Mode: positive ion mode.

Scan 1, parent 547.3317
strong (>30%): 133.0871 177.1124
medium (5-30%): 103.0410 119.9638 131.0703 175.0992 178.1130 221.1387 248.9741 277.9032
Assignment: Ion formula C24H51O13+; adduct and structure open. Another ion of the same compound would help confirm this. tR 1.2 min.
Peak formulas, by exact mass: 131.0703: C6H11O3+; 133.0871: C6H13O3+; 177.1124: C8H17O4+; 221.1387: C10H21O5+

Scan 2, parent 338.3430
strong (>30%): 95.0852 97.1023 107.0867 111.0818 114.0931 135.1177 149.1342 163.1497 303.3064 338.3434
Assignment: Lipid FA 22:1 amide (C22H43NO, [M+H]+); chains and positions are not fixed. tR 7.2 min.
Peak formulas, by exact mass: 95.0852: C7H11+; 97.1023: C7H13+; 107.0867: C8H11+; 111.0818: C7H11O+; 114.0931: C6H12NO+; 135.1177: C10H15+; 149.1342: C11H17+ (C11H27NO lost); 163.1497: C12H19+ (C10H25NO lost); 303.3064: C22H39+ (H2O + NH3 lost); 338.3434: precursor

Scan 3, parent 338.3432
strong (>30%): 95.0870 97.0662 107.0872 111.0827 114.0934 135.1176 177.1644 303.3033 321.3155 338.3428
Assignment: Level 3: C22H43NO | [M+H]+ | FA 22:1 amide or isomer. Class: fatty acid amide. tR 7.2 min.
Peak formulas, by exact mass: 95.0870: C7H11+; 107.0872: C8H11+; 135.1176: C10H15+; 177.1644: C13H21+ (C9H23NO lost); 303.3033: C22H39+ (H2O + NH3 lost); 321.3155: C22H41O+ (NH3 lost); 338.3428: precursor

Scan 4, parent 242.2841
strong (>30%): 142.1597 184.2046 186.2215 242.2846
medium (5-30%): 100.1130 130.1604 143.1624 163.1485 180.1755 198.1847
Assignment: Tetrabutylammonium, CCCC[N+](CCCC)(CCCC)CCCC; C16H36N, [M]+. No standard was run. Class: Organonitrogen compounds. tR 1.8 min.
Peak formulas, by exact mass: 100.1130: C6H14N+ (C10H22 lost); 130.1604: C8H20N+ (C8H16 lost); 142.1597: C9H20N+ (C7H16 lost); 184.2046: C12H26N+ (C4H10 lost); 186.2215: C12H28N+ (C4H8 lost); 242.2846: precursor
Possible structures for C16H36N [M]+ (probability): 0.92 Tetrabutylammonium, CCCC[N+](CCCC)(CCCC)CCCC; 0.08 none of these

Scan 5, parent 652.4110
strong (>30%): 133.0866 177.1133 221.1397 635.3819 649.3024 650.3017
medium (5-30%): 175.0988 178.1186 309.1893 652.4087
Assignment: Ion formula C28H62NO15+; adduct and structure open. Class: Organooxygen compounds. tR 1.4 min.
Peak formulas, by exact mass: 133.0866: C6H13O3+; 177.1133: C8H17O4+; 221.1397: C10H21O5+; 309.1893: C14H29O7+; 635.3819: C28H59O15+ (NH3 lost); 652.4087: precursor

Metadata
Instrument: maXis
This injection: run type: blank
Study: Cave Bacteria Metabolic Profiling
Keywords: Cave Bacteria
